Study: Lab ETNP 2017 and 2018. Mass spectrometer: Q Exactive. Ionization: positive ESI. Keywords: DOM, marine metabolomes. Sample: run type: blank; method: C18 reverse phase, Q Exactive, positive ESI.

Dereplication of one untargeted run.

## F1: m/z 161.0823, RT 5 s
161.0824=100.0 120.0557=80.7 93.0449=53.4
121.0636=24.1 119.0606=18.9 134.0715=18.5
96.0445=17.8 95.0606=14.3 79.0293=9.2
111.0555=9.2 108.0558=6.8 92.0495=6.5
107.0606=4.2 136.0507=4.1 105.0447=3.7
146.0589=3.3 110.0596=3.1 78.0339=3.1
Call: The ion is C8H9N4+. Confidence 1.00.
Annotated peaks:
161.0824 = C8H9N4+ precursor
134.0715 = C7H8N3+ (HCN lost)
121.0636 = C6H7N3+•
120.0557 = C6H6N3+ (C2H3N lost)
119.0606 = C7H7N2+ (CH2N2 lost)
108.0558 = C5H6N3+ (C3H3N lost)
107.0606 = C6H7N2+ (C2H2N2 lost)
105.0447 = C6H5N2+ (C2H4N2 lost)
95.0606 = C5H7N2+ (C3H2N2 lost)
93.0449 = C5H5N2+ (C3H4N2 lost)
92.0495 = C6H6N+ (C2H3N3 lost)
79.0293 = C4H3N2+ (C4H6N2 lost)

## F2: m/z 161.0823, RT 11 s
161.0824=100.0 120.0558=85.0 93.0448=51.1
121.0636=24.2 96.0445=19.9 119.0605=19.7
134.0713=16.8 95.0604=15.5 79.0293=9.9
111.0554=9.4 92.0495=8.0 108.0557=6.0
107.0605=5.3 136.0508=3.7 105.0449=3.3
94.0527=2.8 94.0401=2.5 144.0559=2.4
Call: The ion is C8H9N4+. Confidence 1.00.
Annotated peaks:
161.0824 = C8H9N4+ precursor
134.0713 = C7H8N3+ (HCN lost)
121.0636 = C6H7N3+•
120.0558 = C6H6N3+ (C2H3N lost)
119.0605 = C7H7N2+ (CH2N2 lost)
108.0557 = C5H6N3+ (C3H3N lost)
107.0605 = C6H7N2+ (C2H2N2 lost)
95.0604 = C5H7N2+ (C3H2N2 lost)
93.0448 = C5H5N2+ (C3H4N2 lost)
92.0495 = C6H6N+ (C2H3N3 lost)
79.0293 = C4H3N2+ (C4H6N2 lost)

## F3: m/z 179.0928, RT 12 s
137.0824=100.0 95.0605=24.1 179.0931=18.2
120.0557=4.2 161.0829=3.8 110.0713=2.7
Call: The ion is C8H11N4O+. Confidence 1.00.
Annotated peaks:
179.0931 = C8H11N4O+ precursor
137.0824 = C6H9N4+ (C2H2O lost)
120.0557 = C6H6N3+ (C2H5NO lost)
95.0605 = C5H7N2+ (C3H4N2O lost)

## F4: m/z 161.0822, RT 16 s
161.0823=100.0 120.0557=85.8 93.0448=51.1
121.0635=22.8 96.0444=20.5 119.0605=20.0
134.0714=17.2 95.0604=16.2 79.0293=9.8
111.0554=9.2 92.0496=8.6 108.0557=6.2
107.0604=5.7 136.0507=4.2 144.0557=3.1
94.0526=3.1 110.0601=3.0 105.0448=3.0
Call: The ion is C8H9N4+. Confidence 1.00.
Annotated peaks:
161.0823 = C8H9N4+ precursor
134.0714 = C7H8N3+ (HCN lost)
121.0635 = C6H7N3+•
120.0557 = C6H6N3+ (C2H3N lost)
119.0605 = C7H7N2+ (CH2N2 lost)
108.0557 = C5H6N3+ (C3H3N lost)
107.0604 = C6H7N2+ (C2H2N2 lost)
95.0604 = C5H7N2+ (C3H2N2 lost)
93.0448 = C5H5N2+ (C3H4N2 lost)
92.0496 = C6H6N+ (C2H3N3 lost)
79.0293 = C4H3N2+ (C4H6N2 lost)

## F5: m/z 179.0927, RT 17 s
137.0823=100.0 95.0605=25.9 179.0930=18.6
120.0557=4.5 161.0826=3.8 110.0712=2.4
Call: The ion is C8H11N4O+. Confidence 1.00.
Annotated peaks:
179.0930 = C8H11N4O+ precursor
137.0823 = C6H9N4+ (C2H2O lost)
120.0557 = C6H6N3+ (C2H5NO lost)
95.0605 = C5H7N2+ (C3H4N2O lost)

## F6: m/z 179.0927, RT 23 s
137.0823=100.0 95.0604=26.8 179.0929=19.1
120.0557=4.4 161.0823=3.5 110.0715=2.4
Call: The ion is C8H11N4O+. Confidence 1.00.
Annotated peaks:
179.0929 = C8H11N4O+ precursor
137.0823 = C6H9N4+ (C2H2O lost)
120.0557 = C6H6N3+ (C2H5NO lost)
95.0604 = C5H7N2+ (C3H4N2O lost)

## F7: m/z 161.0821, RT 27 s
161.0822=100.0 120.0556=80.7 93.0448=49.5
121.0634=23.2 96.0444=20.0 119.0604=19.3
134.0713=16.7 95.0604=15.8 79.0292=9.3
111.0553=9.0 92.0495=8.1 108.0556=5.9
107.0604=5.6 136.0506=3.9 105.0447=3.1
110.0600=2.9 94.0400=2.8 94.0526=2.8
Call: The ion is C8H9N4+. Confidence 1.00.
Annotated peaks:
161.0822 = C8H9N4+ precursor
134.0713 = C7H8N3+ (HCN lost)
121.0634 = C6H7N3+•
120.0556 = C6H6N3+ (C2H3N lost)
119.0604 = C7H7N2+ (CH2N2 lost)
108.0556 = C5H6N3+ (C3H3N lost)
107.0604 = C6H7N2+ (C2H2N2 lost)
95.0604 = C5H7N2+ (C3H2N2 lost)
93.0448 = C5H5N2+ (C3H4N2 lost)
92.0495 = C6H6N+ (C2H3N3 lost)
79.0292 = C4H3N2+ (C4H6N2 lost)

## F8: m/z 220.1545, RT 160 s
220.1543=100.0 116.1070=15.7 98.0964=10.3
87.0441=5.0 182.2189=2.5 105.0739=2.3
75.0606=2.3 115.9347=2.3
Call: The ion is C10H22NO4+. Confidence 0.98.
Annotated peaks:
220.1543 = C10H22NO4+ precursor
116.1070 = C6H14NO+ (C4H8O3 lost)
98.0964 = C6H12N+ (C4H10O4 lost)
87.0441 = C4H7O2+ (C6H15NO2 lost)

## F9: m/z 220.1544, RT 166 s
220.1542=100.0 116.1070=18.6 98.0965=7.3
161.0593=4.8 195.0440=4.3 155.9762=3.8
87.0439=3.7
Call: The ion is C10H22NO4+. Confidence 0.98.
Annotated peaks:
220.1542 = C10H22NO4+ precursor
116.1070 = C6H14NO+ (C4H8O3 lost)
98.0965 = C6H12N+ (C4H10O4 lost)
87.0439 = C4H7O2+ (C6H15NO2 lost)

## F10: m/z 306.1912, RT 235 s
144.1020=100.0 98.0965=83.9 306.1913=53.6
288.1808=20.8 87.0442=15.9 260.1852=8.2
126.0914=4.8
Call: Likely formula C14H27NO6 ([M+H]+, ion C14H28NO6+). Likely class: Carboxylic acids and derivatives. Confidence 0.97.
Annotated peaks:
306.1913 = C14H28NO6+ precursor
288.1808 = C14H26NO5+ (H2O lost)
260.1852 = C13H26NO4+ (CH2O2 lost)
144.1020 = C7H14NO2+ (C7H14O4 lost)
126.0914 = C7H12NO+ (C7H16O5 lost)
98.0965 = C6H12N+
87.0442 = C4H7O2+

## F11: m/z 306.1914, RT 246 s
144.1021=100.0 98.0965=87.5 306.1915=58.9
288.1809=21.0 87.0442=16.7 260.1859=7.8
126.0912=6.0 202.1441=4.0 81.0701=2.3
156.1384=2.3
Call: Likely formula C14H27NO6 ([M+H]+, ion C14H28NO6+). Confidence 0.98.
Annotated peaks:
306.1915 = C14H28NO6+ precursor
288.1809 = C14H26NO5+ (H2O lost)
260.1859 = C13H26NO4+ (CH2O2 lost)
144.1021 = C7H14NO2+ (C7H14O4 lost)
126.0912 = C7H12NO+ (C7H16O5 lost)
98.0965 = C6H12N+
87.0442 = C4H7O2+

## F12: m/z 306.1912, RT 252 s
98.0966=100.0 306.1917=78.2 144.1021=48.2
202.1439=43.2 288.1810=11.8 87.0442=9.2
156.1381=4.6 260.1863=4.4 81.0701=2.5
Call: Likely formula C14H27NO6 ([M+H]+, ion C14H28NO6+). Confidence 0.98.
Annotated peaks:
306.1917 = C14H28NO6+ precursor
288.1810 = C14H26NO5+ (H2O lost)
260.1863 = C13H26NO4+ (CH2O2 lost)
202.1439 = C10H20NO3+ (C4H8O3 lost)
156.1381 = C9H18NO+ (C5H10O5 lost)
144.1021 = C7H14NO2+ (C7H14O4 lost)
98.0966 = C6H12N+
87.0442 = C4H7O2+

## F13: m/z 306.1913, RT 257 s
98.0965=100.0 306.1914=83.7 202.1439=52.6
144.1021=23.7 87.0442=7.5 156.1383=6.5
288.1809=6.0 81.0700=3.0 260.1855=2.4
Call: Likely formula C14H27NO6 ([M+H]+, ion C14H28NO6+). Confidence 0.98.
Annotated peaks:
306.1914 = C14H28NO6+ precursor
288.1809 = C14H26NO5+ (H2O lost)
202.1439 = C10H20NO3+ (C4H8O3 lost)
156.1383 = C9H18NO+ (C5H10O5 lost)
144.1021 = C7H14NO2+ (C7H14O4 lost)
98.0965 = C6H12N+
87.0442 = C4H7O2+

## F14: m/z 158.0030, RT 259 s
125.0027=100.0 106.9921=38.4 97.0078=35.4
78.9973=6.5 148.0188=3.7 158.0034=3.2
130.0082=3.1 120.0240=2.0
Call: Not annotated.

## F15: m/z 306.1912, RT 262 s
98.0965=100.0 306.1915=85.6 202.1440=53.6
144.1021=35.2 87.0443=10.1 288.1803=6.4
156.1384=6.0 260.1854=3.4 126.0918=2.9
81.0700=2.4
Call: Likely formula C14H27NO6 ([M+H]+, ion C14H28NO6+). Confidence 0.98.
Annotated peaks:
306.1915 = C14H28NO6+ precursor
288.1803 = C14H26NO5+ (H2O lost)
202.1440 = C10H20NO3+ (C4H8O3 lost)
156.1384 = C9H18NO+ (C5H10O5 lost)
144.1021 = C7H14NO2+ (C7H14O4 lost)
98.0965 = C6H12N+
87.0443 = C4H7O2+

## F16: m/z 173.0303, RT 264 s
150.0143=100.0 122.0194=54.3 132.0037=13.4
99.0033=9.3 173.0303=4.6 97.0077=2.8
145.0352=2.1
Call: No confident match or formula.

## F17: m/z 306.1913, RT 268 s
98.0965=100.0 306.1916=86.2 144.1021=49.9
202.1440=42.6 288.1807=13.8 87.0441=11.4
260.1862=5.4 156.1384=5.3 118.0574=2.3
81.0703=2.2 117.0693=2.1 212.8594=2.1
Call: Likely formula C14H27NO6 ([M+H]+, ion C14H28NO6+). Likely class: Carboxylic acids and derivatives. Confidence 0.98.
Annotated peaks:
306.1916 = C14H28NO6+ precursor
288.1807 = C14H26NO5+ (H2O lost)
260.1862 = C13H26NO4+ (CH2O2 lost)
202.1440 = C10H20NO3+ (C4H8O3 lost)
156.1384 = C9H18NO+ (C5H10O5 lost)
144.1021 = C7H14NO2+ (C7H14O4 lost)
98.0965 = C6H12N+
87.0441 = C4H7O2+

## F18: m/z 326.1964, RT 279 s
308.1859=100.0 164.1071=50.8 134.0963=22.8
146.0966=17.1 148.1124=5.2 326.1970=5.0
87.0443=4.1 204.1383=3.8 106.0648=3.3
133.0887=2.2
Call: The ion is C17H28NO5+. Confidence 0.99.
Annotated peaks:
326.1970 = C17H28NO5+ precursor
308.1859 = C17H26NO4+ (H2O lost)
164.1071 = C10H14NO+ (C7H14O4 lost)
148.1124 = C10H14N+ (C7H14O5 lost)
146.0966 = C10H12N+ (C7H16O5 lost)
134.0963 = C9H12N+ (C8H16O5 lost)
87.0443 = C4H7O2+

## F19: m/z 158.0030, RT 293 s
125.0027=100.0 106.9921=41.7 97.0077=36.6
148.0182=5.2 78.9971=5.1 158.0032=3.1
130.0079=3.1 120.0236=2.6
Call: No annotation.

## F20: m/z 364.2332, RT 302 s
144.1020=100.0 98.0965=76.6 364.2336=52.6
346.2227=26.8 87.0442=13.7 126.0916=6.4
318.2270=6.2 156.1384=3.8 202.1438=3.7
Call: Likely formula C17H33NO7 ([M+H]+, ion C17H34NO7+). Confidence 0.84.
Annotated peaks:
364.2336 = C17H34NO7+ precursor
346.2227 = C17H32NO6+ (H2O lost)
318.2270 = C16H32NO5+ (CH2O2 lost)
144.1020 = C7H14NO2+
126.0916 = C7H12NO+
98.0965 = C6H12N+
87.0442 = C4H7O2+

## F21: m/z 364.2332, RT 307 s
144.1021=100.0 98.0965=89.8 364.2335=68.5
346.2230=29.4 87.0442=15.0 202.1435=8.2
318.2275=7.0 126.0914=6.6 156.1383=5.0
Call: Likely formula C17H33NO7 ([M+H]+, ion C17H34NO7+). Confidence 0.85.
Annotated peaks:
364.2335 = C17H34NO7+ precursor
346.2230 = C17H32NO6+ (H2O lost)
318.2275 = C16H32NO5+ (CH2O2 lost)
202.1435 = C10H20NO3+ (C7H14O4 lost)
156.1383 = C9H18NO+
144.1021 = C7H14NO2+
126.0914 = C7H12NO+
98.0965 = C6H12N+
87.0442 = C4H7O2+

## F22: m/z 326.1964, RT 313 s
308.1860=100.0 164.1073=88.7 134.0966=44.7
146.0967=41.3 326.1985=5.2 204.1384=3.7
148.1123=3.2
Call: The ion is C17H28NO5+. Confidence 0.99.
Annotated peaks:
326.1985 = C17H28NO5+ precursor
308.1860 = C17H26NO4+ (H2O lost)
164.1073 = C10H14NO+ (C7H14O4 lost)
146.0967 = C10H12N+ (C7H16O5 lost)
134.0966 = C9H12N+ (C8H16O5 lost)

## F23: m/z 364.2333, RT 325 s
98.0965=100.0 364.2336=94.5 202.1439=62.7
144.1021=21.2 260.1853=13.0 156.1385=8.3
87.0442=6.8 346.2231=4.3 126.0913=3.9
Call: Likely formula C17H33NO7 ([M+H]+, ion C17H34NO7+). Confidence 0.89.
Annotated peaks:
364.2336 = C17H34NO7+ precursor
346.2231 = C17H32NO6+ (H2O lost)
260.1853 = C13H26NO4+ (C4H8O3 lost)
202.1439 = C10H20NO3+ (C7H14O4 lost)
156.1385 = C9H18NO+
144.1021 = C7H14NO2+
98.0965 = C6H12N+
87.0442 = C4H7O2+

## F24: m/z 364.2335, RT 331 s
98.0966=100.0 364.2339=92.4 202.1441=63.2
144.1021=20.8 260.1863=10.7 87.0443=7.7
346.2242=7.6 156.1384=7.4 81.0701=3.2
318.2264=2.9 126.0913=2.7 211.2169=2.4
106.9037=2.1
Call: Likely formula C17H33NO7 ([M+H]+, ion C17H34NO7+). Likely class: Carboxylic acids and derivatives. Confidence 0.89.
Annotated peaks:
364.2339 = C17H34NO7+ precursor
346.2242 = C17H32NO6+ (H2O lost)
260.1863 = C13H26NO4+ (C4H8O3 lost)
202.1441 = C10H20NO3+ (C7H14O4 lost)
156.1384 = C9H18NO+
144.1021 = C7H14NO2+
98.0966 = C6H12N+
87.0443 = C4H7O2+

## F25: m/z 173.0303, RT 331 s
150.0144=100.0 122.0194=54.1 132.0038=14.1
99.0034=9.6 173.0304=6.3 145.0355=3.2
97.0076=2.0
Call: Not annotated.

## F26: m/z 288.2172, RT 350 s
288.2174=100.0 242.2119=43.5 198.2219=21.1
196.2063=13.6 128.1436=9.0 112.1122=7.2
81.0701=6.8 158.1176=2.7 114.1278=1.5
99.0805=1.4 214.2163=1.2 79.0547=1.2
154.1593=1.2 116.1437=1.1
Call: Tentative composition C15H30NO4+. Confidence 0.76.
Annotated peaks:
288.2174 = C15H30NO4+ precursor
242.2119 = C14H28NO2+ (CH2O2 lost)
198.2219 = C13H28N+ (C2H2O4 lost)
196.2063 = C13H26N+ (C2H4O4 lost)
158.1176 = C8H16NO2+ (C7H14O2 lost)
128.1436 = C8H18N+ (C7H12O4 lost)
112.1122 = C7H14N+ (C8H16O4 lost)
81.0701 = C6H9+

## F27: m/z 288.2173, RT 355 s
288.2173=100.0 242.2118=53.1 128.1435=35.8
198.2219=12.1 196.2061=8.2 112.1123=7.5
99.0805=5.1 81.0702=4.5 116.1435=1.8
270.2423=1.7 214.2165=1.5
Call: Tentative composition C15H30NO4+. Confidence 0.76.
Annotated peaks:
288.2173 = C15H30NO4+ precursor
242.2118 = C14H28NO2+ (CH2O2 lost)
198.2219 = C13H28N+ (C2H2O4 lost)
196.2061 = C13H26N+ (C2H4O4 lost)
128.1435 = C8H18N+ (C7H12O4 lost)
112.1123 = C7H14N+ (C8H16O4 lost)
99.0805 = C6H11O+ (C9H19NO3 lost)
81.0702 = C6H9+

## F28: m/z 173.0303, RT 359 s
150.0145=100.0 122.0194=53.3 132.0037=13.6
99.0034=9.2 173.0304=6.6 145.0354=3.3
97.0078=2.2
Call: Unassigned.

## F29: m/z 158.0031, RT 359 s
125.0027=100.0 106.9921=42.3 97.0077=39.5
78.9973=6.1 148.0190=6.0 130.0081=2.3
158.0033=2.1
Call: No annotation.
